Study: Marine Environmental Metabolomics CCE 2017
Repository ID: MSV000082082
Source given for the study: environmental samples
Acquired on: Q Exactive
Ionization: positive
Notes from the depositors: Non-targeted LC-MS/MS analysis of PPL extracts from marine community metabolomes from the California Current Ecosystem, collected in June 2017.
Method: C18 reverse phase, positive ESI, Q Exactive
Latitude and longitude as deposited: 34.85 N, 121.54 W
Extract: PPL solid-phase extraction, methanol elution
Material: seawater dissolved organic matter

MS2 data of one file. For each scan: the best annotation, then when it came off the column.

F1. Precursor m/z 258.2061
226.1805   1.00 = C13H24NO2+ (CH4O lost), 180.1748   0.23 = C12H22N+ (C2H6O3 lost), 163.1483   0.20 = C12H19+ (C2H9NO3 lost), 181.1591   0.09 = C12H21O+ (C2H7NO2 lost), 81.0701   0.08 = C6H9+, 173.1327   0.07 = C13H17+ (CH11NO3 lost), 107.0857   0.06 = C8H11+, 83.0857   0.06 = C6H11+, 95.0856   0.06 = C7H11+, 97.1012   0.06 = C7H13+, 121.1011   0.05 = C9H13+, 198.1851   0.04 = C12H24NO+ (C2H4O2 lost), 208.1695   0.04, 93.0700   0.03
F2. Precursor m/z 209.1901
209.1901   1.00 = precursor, 153.1275   0.64 = C10H17O+ (C4H8 lost), 125.0962   0.34 = C8H13O+ (C6H12 lost), 95.0856   0.29 = C7H11+, 135.1169   0.27 = C10H15+ (C4H10O lost), 107.0856   0.15 = C8H11+, 109.1012   0.15 = C8H13+, 83.0857   0.13 = C6H11+, 84.9599   0.13, 85.1013   0.10 = C6H13+, 167.1431   0.10 = C11H19O+ (C3H6 lost), 121.1014   0.10 = C9H13+ (C5H12O lost), 191.1795   0.09 = C14H23+ (H2O lost), 111.0806   0.06 = C7H11O+ (C7H14 lost), 97.0646   0.05 = C6H9O+, 149.1326   0.05 = C11H17+ (C3H8O lost), 93.0698   0.05 = C7H9+, 143.9967   0.05, 151.1482   0.04 = C11H19+ (C3H6O lost), 85.0649   0.04 = C5H9O+, 123.1167   0.04 = C9H15+ (C5H10O lost), 139.1116   0.03 = C9H15O+ (C5H10 lost)
F3. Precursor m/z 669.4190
669.4198   1.00 = precursor, 451.2667   0.25 = C23H40NaO7+, 497.3096   0.14, 109.1014   0.08 = C8H13+, 507.4166   0.04, 241.1416   0.03 = C11H22NaO4+, 137.0964   0.03 = C9H13O+, 411.2748   0.02 = C23H39O6+, 209.1151   0.02 = C10H18NaO3+, 397.2610   0.01, 339.2307   0.01, 195.0995   0.01, 95.0857   0.01, 119.0857   0.01
F4. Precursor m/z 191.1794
135.1169   1.00 = C10H15+ (C4H8 lost), 107.0856   0.46 = C8H11+ (C6H12 lost), 121.1013   0.30 = C9H13+ (C5H10 lost), 119.0857   0.26 = C9H11+ (C5H12 lost), 93.0700   0.20 = C7H9+ (C7H14 lost), 191.1797   0.18 = precursor, 83.0857   0.17 = C6H11+, 91.0543   0.12 = C7H7+, 149.1328   0.11 = C11H17+ (C3H6 lost), 105.0700   0.09 = C8H9+ (C6H14 lost), 133.1013   0.07 = C10H13+ (C4H10 lost), 79.0544   0.05 = C6H7+, 120.0935   0.04, 95.0856   0.04, 109.1012   0.04, 137.0962   0.04, 105.9631   0.03
F5. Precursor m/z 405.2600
405.2617   1.00 = precursor, 91.0543   0.19 = C7H7+, 79.0544   0.16 = C6H7+, 93.0699   0.11 = C7H9+, 81.0701   0.08 = C6H9+, 105.0700   0.07 = C8H9+, 95.0856   0.06 = C7H11+, 131.0856   0.05 = C10H11+, 117.0698   0.05 = C9H9+, 119.0855   0.05 = C9H11+, 107.0854   0.04 = C8H11+, 149.0233   0.04 = C8H5O3+, 133.1015   0.02 = C10H13+, 109.1010   0.02 = C8H13+, 293.1351   0.02, 95.0491   0.02 = C6H7O+, 145.1014   0.02 = C11H13+, 143.0854   0.02 = C11H11+, 121.1012   0.02 = C9H13+, 129.0700   0.01 = C10H9+, 157.1015   0.01, 159.1170   0.01 = C12H15+
F6. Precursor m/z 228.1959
95.0856   1.00 = C7H11+, 175.1483   0.77 = C13H19+ (2 H2O + NH3 lost), 109.1013   0.70 = C8H13+, 81.0701   0.43 = C6H9+, 83.0857   0.40 = C6H11+, 193.1588   0.33 = C13H21O+ (H2O + NH3 lost), 97.1012   0.29 = C7H13+, 133.1012   0.22 = C10H13+ (C3H13NO2 lost), 119.0856   0.21 = C9H11+, 147.1169   0.14 = C11H15+ (C2H11NO2 lost), 228.1962   0.13 = precursor, 93.0700   0.13 = C7H9+, 151.1483   0.12 = C11H19+ (C2H7NO2 lost), 111.0805   0.11 = C7H11O+, 137.0961   0.10, 97.0649   0.09 = C6H9O+, 123.1168   0.09 = C9H15+, 211.1694   0.09 = C13H23O2+ (NH3 lost), 107.0856   0.08 = C8H11+, 149.1326   0.08 = C11H17+ (C2H9NO2 lost), 135.1169   0.07 = C10H15+ (C3H11NO2 lost), 105.0700   0.07 = C8H9+
F7. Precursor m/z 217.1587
217.1591   1.00 = precursor, 171.1170   0.17 = C13H15+ (C2H6O lost), 199.1482   0.15 = C15H19+ (H2O lost), 157.1014   0.04, 80.9481   0.03, 133.1013   0.03 = C10H13+ (C5H8O lost), 161.0964   0.03 = C11H13O+ (C4H8 lost), 159.1170   0.02 = C12H15+ (C3H6O lost), 173.1329   0.02 = C13H17+ (C2H4O lost), 170.1090   0.02 = C13H14+•, 184.1247   0.02 = C14H16+•, 175.1483   0.02 = C13H19+ (C2H2O lost), 119.0855   0.02 = C9H11+ (C6H10O lost), 143.0855   0.02 = C11H11+ (C4H10O lost), 156.0933   0.01, 175.1121   0.01 = C12H15O+ (C3H6 lost), 90.9767   0.01, 181.0494   0.01, 145.1014   0.01
F8. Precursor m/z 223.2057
223.2060   1.00 = precursor, 109.1013   0.24 = C8H13+, 95.0856   0.19 = C7H11+, 167.1432   0.14 = C11H19O+ (C4H8 lost), 121.1013   0.14 = C9H13+, 113.0961   0.11 = C7H13O+, 85.1013   0.11 = C6H13+, 205.1953   0.10 = C15H25+ (H2O lost), 107.0856   0.09 = C8H11+, 81.0701   0.08 = C6H9+, 129.1275   0.07 = C8H17O+ (C7H10 lost), 111.0806   0.07 = C7H11O+, 125.0962   0.06 = C8H13O+ (C7H14 lost), 135.1170   0.05 = C10H15+ (C5H12O lost), 165.1639   0.05 = C12H21+ (C3H6O lost), 97.0650   0.05 = C6H9O+, 83.0857   0.03 = C6H11+, 93.0700   0.03 = C7H9+, 179.1794   0.03 = C13H23+ (C2H4O lost), 123.1170   0.03 = C9H15+, 181.1592   0.03 = C12H21O+ (C3H6 lost), 153.1280   0.02 = C10H17O+ (C5H10 lost)
F9. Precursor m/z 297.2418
135.1169   1.00 = C10H15+, 107.0857   0.38 = C8H11+, 209.1903   0.35 = C14H25O+ (C4H8O2 lost), 191.1797   0.34 = C14H23+, 121.1014   0.28 = C9H13+, 83.0857   0.19 = C6H11+, 109.1013   0.19 = C8H13+, 93.0699   0.18 = C7H9+, 95.0855   0.16 = C7H11+, 153.1278   0.14 = C10H17O+, 97.0648   0.11 = C6H9O+, 119.0857   0.11 = C9H11+, 149.1327   0.10 = C11H17+, 125.0961   0.10 = C8H13O+, 141.0909   0.10 = C8H13O2+, 81.0701   0.09 = C6H9+, 111.0805   0.08 = C7H11O+, 297.2411   0.07 = precursor, 83.0495   0.07 = C5H7O+, 105.0700   0.07 = C8H9+, 89.0600   0.07, 123.1172   0.07 = C9H15+
F10. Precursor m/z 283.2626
135.1169   1.00 = C10H15+, 95.0856   0.97 = C7H11+, 83.0857   0.97 = C6H11+, 97.1012   0.97 = C7H13+, 81.0701   0.92 = C6H9+, 121.1012   0.86 = C9H13+, 247.2421   0.86 = C18H31+ (2 H2O lost), 149.1326   0.79 = C11H17+, 107.0856   0.67 = C8H11+, 109.1012   0.59 = C8H13+, 85.1013   0.58 = C6H13+, 93.0700   0.55 = C7H9+, 163.1483   0.52, 97.0648   0.47 = C6H9O+, 265.2525   0.47 = C18H33O+ (H2O lost), 139.1118   0.42 = C9H15O+, 125.0962   0.37 = C8H13O+, 177.1639   0.36, 111.1169   0.36 = C8H15+, 111.0805   0.34 = C7H11O+, 153.1275   0.34 = C10H17O+, 123.1168   0.27 = C9H15+
F11. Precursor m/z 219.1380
177.0911   1.00 = C11H13O2+ (C3H6 lost), 219.1382   0.53 = precursor, 164.0834   0.26 = C10H12O2+•, 163.0754   0.16 = C10H11O2+ (C4H8 lost), 191.1064   0.08 = C12H15O2+ (C2H4 lost), 149.0964   0.05 = C10H13O+ (C4H6O lost), 121.0650   0.05 = C8H9O+ (C6H10O lost), 149.0598   0.04, 135.0801   0.04, 135.0440   0.03
F12. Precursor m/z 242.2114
242.2116   1.00 = precursor, 210.1853   0.29 = C13H24NO+ (CH4O lost), 95.0856   0.24 = C7H11+, 81.0699   0.15 = C6H9+, 109.1015   0.15 = C8H13+, 175.1484   0.14 = C13H19+ (CH9NO2 lost), 225.1854   0.11 = C14H25O2+ (NH3 lost), 83.0859   0.10 = C6H11+, 119.0854   0.08 = C9H11+, 93.0698   0.07 = C7H9+, 133.1012   0.06 = C10H13+, 147.1162   0.05 = C11H15+ (C3H13NO2 lost), 97.1013   0.05 = C7H13+, 107.0852   0.05 = C8H11+, 192.1739   0.05 = C13H22N+ (CH6O2 lost), 97.0648   0.03 = C6H9O+, 111.0803   0.03 = C7H11O+, 193.1590   0.03 = C13H21O+ (CH7NO lost), 79.0544   0.03 = C6H7+, 85.1013   0.02 = C6H13+, 91.0542   0.02 = C7H7+, 150.0998   0.02
F13. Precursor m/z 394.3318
394.3321   1.00 = precursor, 174.1490   0.25 = C9H20NO2+, 376.3214   0.18 = C24H42NO2+ (H2O lost), 156.1385   0.13 = C9H18NO+, 98.0965   0.13 = C6H12N+, 116.1072   0.06 = C6H14NO+, 81.0699   0.02 = C6H9+, 114.0914   0.02 = C6H12NO+, 261.2204   0.02, 138.1273   0.01, 88.0758   0.01, 100.1122   0.01, 175.1320   0.01, 85.1012   0.01, 112.1119   0.01, 96.0807   0.01, 318.2799   0.01, 134.1175   0.01
F14. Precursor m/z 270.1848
270.1852   1.00 = precursor, 135.1169   0.20 = C10H15+, 214.1229   0.18 = C14H16NO+ (C4H8 lost), 159.1168   0.11 = C12H15+, 177.1275   0.07 = C12H17O+ (C6H7N lost), 135.0806   0.05 = C9H11O+, 107.0855   0.05 = C8H11+, 149.1327   0.04 = C11H17+, 134.0962   0.03 = C9H12N+, 252.1747   0.03 = C18H22N+ (H2O lost), 121.1012   0.02 = C9H13+, 148.1123   0.02 = C10H14N+, 121.0648   0.01 = C8H9O+, 93.0698   0.01 = C7H9+, 119.0856   0.01 = C9H11+, 196.1113   0.01 = C14H14N+ (C4H10O lost), 94.0649   0.01 = C6H8N+, 186.1281   0.01 = C13H16N+ (C5H8O lost), 144.0939   0.01, 133.1011   0.01, 83.0495   0.01, 131.0855   0.01

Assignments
F1 (258.2061): Composition C14H28NO3+; not identified further. Likely class: Fatty Acyls. Confidence 1.00. tR 9.1 min.
F2 (209.1901): Composition C14H25O+; not identified further. Confidence 1.00. tR 9.4 min.
Structure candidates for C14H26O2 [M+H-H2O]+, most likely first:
  2,4,7,9-Tetramethyl-5-decyne-4,7-diol, CC(C)CC(C)(O)C#CC(C)(O)CC(C)C 0.30
  something else 0.70
F3 (669.4190): Ion C34H62NaO11+, likely [M+Na]+ of C34H62O11; structure open. Confidence 0.97. tR 11.0 min.
F4 (191.1794): Composition C14H23+; not identified further. May be an in-source fragment. Confidence 1.00. tR 9.6 min.
F5 (405.2600): Ion C22H38NaO5+, likely [M+Na]+ of C22H38O5; structure open. tR 10.4 min.
F6 (228.1959): Composition C13H26NO2+; not identified further. Likely class: Fatty Acyls. tR 9.3 min.
F7 (217.1587): Composition C15H21O+; not identified further. Confidence 1.00. tR 10.6 min.
F8 (223.2057): Ion C15H27O+, likely [M+H]+ of C15H26O; structure open. tR 10.8 min.
F9 (297.2418): Composition C18H33O3+; not identified further. Confidence 1.00. tR 9.6 min.
F10 (283.2626): Composition C18H35O2+; not identified further. tR 10.6 min.
F11 (219.1380): Composition C14H19O2+; not identified further. Confidence 0.99. tR 8.7 min.
Structure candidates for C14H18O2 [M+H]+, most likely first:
  2,2,7,7-tetramethyl-3,6-dihydrofuro[3,2-g][1]benzofuran, CC1(C)Cc2ccc3c(c2O1)OC(C)(C)C3 0.10
  3,8-dimethyl-2,3,4,7,8,9-hexahydropyrano[2,3-g]chromene, CC1COc2cc3c(cc2C1)OCC(C)C3 0.05
  2,2-dimethyl-7-(2-methylprop-2-enoxy)-3H-1-benzofuran, C=C(C)COc1cccc2c1OC(C)(C)C2 0.04
  something else 0.81
F12 (242.2114): Composition C14H28NO2+; not identified further. Confidence 1.00. tR 9.3 min.
F13 (394.3318): Ion C24H44NO3+, likely [M+H]+ of C24H43NO3; structure open. tR 9.8 min.
F14 (270.1848): Composition C18H24NO+; not identified further. tR 10.2 min.
